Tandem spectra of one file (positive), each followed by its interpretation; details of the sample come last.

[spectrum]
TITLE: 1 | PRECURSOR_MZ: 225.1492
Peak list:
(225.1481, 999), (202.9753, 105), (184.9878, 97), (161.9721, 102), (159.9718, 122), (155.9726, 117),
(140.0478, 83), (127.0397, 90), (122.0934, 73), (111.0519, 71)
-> Not annotated. RT = 4.5 min

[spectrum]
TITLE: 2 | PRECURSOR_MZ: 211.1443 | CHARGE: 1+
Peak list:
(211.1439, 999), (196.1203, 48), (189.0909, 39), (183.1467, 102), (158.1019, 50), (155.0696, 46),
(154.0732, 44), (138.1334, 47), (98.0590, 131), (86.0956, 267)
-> Composition C11H19N2O2+; not identified further. RT = 4.9 min.
Fragment ions: 86.0956 C5H12N+; 98.0590 C5H8NO+; 211.1439 C11H19N2O2+ (precursor)

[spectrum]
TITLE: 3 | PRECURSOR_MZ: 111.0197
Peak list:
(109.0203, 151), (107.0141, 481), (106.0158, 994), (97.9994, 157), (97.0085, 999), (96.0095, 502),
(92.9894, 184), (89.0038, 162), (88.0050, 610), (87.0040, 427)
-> Not annotated. RT = 4.9 min

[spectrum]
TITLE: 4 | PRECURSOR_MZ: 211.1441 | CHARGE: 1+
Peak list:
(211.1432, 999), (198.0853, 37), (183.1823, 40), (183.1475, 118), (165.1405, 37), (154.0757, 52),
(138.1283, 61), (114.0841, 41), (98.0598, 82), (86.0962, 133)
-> Composition C11H19N2O2+; not identified further. RT = 5.2 min.
Fragment ions: 86.0962 C5H12N+; 98.0598 C5H8NO+; 138.1283 C9H16N+ (loss of C2H3NO2); 183.1475 C10H19N2O+ (loss of CO); 211.1432 C11H19N2O2+ (precursor)
Candidates for C11H18N2O2 [M+H]+, with the chance of each: 0.22 Cyclo(proline-leucine), CC(C)CC1NC(=O)C2CCCN2C1=O; 0.03 CCCCC1NC(=O)C2CCCN2C1=O; 0.75 not listed

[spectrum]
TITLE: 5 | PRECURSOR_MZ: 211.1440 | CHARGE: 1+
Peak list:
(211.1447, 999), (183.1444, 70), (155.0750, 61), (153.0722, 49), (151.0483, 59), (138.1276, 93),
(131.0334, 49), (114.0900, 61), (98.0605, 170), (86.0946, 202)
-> Composition C11H19N2O2+; not identified further. RT = 5.3 min.
Fragment ions: 86.0946 C5H12N+; 98.0605 C5H8NO+; 114.0900 C6H12NO+ (loss of C5H7NO); 138.1276 C9H16N+ (loss of C2H3NO2); 211.1447 C11H19N2O2+ (precursor)
Candidates for C11H18N2O2 [M+H]+, with the chance of each: 0.08 Cyclo(proline-leucine), CC(C)CC1NC(=O)C2CCCN2C1=O; 0.03 CCCCC1NC(=O)C2CCCN2C1=O; 0.89 not listed

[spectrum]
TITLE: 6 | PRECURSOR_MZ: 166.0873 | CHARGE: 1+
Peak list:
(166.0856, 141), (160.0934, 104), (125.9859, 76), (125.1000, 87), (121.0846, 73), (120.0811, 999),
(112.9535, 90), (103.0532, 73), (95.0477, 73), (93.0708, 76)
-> Composition C9H12NO2+; not identified further. RT = 5.7 min.
Fragment ions: 93.0708 C7H9+ (loss of C2H3NO2); 95.0477 C6H7O+ (loss of C3H5NO); 103.0532 C8H7+ (loss of CH5NO2); 120.0811 C8H10N+ (loss of CH2O2); 166.0856 C9H12NO2+ (precursor)
Candidates, with the chance of each: 0.22 Cinnamic acid, O=C(O)C=Cc1ccccc1 as [M+NH4]+; 0.04 Phenylalanine, NC(Cc1ccccc1)C(=O)O as [M+H]+; 0.74 not listed

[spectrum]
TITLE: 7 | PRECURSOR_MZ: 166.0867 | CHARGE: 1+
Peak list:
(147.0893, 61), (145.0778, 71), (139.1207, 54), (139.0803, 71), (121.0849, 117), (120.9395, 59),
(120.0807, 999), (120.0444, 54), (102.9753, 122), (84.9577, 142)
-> C9H12NO2+; most likely C9H11NO2 as [M+H]+. No structure assigned. RT = 5.8 min.
Fragment ions: 120.0444 C7H6NO+ (loss of C2H6O); 120.0807 C8H10N+ (loss of CH2O2)
Candidates for C9H11NO2 [M+H]+, with the chance of each: 0.21 Phenylalanine, NC(Cc1ccccc1)C(=O)O; 0.04 Atrolactamide, CC(O)(C(N)=O)c1ccccc1; 0.75 not listed

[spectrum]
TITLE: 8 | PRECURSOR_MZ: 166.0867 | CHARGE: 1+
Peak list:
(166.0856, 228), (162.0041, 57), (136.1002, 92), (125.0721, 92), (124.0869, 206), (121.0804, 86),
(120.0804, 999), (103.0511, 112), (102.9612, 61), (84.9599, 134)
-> C9H12NO2+; most likely C9H11NO2 as [M+H]+. No structure assigned. RT = 5.8 min.
Fragment ions: 120.0804 C8H10N+ (loss of CH2O2); 166.0856 C9H12NO2+ (precursor)
Candidates, with the chance of each: 0.16 Cinnamic acid, O=C(O)C=Cc1ccccc1 as [M+NH4]+; 0.06 Phenylalanine, NC(Cc1ccccc1)C(=O)O as [M+H]+; 0.78 not listed

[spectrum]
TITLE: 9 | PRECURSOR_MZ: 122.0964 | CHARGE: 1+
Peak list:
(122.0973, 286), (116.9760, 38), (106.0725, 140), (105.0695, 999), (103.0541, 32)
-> Composition C8H12N+; not identified further. Class: Benzene and substituted derivatives. RT = 6.4 min.
Fragment ions: 105.0695 C8H9+ (loss of NH3); 122.0973 C8H12N+ (precursor)

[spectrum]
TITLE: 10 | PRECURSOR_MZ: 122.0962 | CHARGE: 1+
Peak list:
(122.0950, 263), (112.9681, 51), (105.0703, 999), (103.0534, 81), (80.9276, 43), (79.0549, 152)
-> Composition C8H12N+; not identified further. RT = 7.0 min.
Fragment ions: 79.0549 C6H7+ (loss of C2H5N); 105.0703 C8H9+ (loss of NH3); 122.0950 C8H12N+ (precursor)

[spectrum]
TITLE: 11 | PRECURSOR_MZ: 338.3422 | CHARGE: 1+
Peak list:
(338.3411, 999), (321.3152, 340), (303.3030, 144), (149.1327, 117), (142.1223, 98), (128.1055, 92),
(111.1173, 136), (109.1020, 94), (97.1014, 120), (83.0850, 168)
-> Lipid FA 22:1 amide (C22H43NO, [M+H]+), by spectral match. The chain is known only by its carbons and double bonds. RT = 7.8 min.
Fragment ions: 83.0850 C6H11+; 97.1014 C7H13+; 109.1020 C8H13+; 111.1173 C8H15+; 128.1055 C7H14NO+; 142.1223 C8H16NO+; 149.1327 C11H17+; 303.3030 C22H39+ (loss of H2O + NH3); 321.3152 C22H41O+ (loss of NH3); 338.3411 C22H44NO+ (precursor)

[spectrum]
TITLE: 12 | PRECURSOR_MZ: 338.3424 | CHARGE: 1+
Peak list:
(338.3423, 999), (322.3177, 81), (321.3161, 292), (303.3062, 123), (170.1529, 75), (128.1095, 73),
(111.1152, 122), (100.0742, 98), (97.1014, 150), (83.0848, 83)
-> C22H44NO+; most likely C22H43NO as [M+H]+. No structure assigned. Class: Fatty Acyls. RT = 7.9 min.
Fragment ions: 83.0848 C6H11+; 97.1014 C7H13+; 100.0742 C5H10NO+; 111.1152 C8H15+; 170.1529 C10H20NO+; 303.3062 C22H39+ (loss of H2O + NH3); 321.3161 C22H41O+ (loss of NH3); 338.3423 C22H44NO+ (precursor)

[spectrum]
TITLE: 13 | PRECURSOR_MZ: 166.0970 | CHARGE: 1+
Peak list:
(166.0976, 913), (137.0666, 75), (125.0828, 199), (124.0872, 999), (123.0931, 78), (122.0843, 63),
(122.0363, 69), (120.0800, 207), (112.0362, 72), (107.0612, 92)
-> C8H12N3O+; most likely C8H11N3O as [M+H]+. No structure assigned. RT = 9.0 min.
Fragment ions: 107.0612 C6H7N2+ (loss of C2H5NO); 122.0363 C5H4N3O+ (loss of C3H8); 123.0931 C7H11N2+ (loss of HNCO); 124.0872 C6H10N3+ (loss of C2H2O); 166.0976 C8H12N3O+ (precursor)

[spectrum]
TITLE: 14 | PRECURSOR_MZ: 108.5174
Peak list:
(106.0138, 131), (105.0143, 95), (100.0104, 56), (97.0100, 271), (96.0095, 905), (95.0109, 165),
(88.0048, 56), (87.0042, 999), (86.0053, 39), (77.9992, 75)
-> Unknown. RT = 10.1 min

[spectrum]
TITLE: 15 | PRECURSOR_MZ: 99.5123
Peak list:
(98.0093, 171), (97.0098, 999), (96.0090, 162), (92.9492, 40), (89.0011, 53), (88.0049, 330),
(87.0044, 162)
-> Unknown. RT = 10.1 min

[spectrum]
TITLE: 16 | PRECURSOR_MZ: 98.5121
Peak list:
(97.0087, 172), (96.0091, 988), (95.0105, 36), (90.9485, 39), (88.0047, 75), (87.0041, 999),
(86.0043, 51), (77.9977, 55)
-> Unknown. RT = 10.1 min

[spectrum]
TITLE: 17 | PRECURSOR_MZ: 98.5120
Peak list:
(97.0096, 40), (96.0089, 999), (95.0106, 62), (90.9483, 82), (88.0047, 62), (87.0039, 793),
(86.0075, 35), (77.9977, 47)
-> Unknown. RT = 10.1 min

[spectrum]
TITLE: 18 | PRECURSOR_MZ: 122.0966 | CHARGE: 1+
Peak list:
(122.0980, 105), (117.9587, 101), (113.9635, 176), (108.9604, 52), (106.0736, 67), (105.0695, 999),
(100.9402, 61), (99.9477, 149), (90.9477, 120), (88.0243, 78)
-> Composition C8H12N+; not identified further. RT = 10.3 min.
Fragment ions: 105.0695 C8H9+ (loss of NH3)

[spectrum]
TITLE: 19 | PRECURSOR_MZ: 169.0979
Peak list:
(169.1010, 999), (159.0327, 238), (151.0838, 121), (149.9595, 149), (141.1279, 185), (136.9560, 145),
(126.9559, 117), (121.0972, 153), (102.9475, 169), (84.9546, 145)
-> Unknown. RT = 10.4 min

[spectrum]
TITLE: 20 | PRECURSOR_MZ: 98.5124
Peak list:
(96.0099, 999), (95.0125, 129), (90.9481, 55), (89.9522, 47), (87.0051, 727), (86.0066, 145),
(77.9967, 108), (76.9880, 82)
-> Unknown. RT = 10.7 min

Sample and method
Organism listed for the study: Escherichia coli
Acquired on: maXis 4G
Material: culture supernatant
Medium: tryptic soy broth
Extract: solid-phase extraction, methanol eluate
Dataset: AMG Bloom Attack
Repository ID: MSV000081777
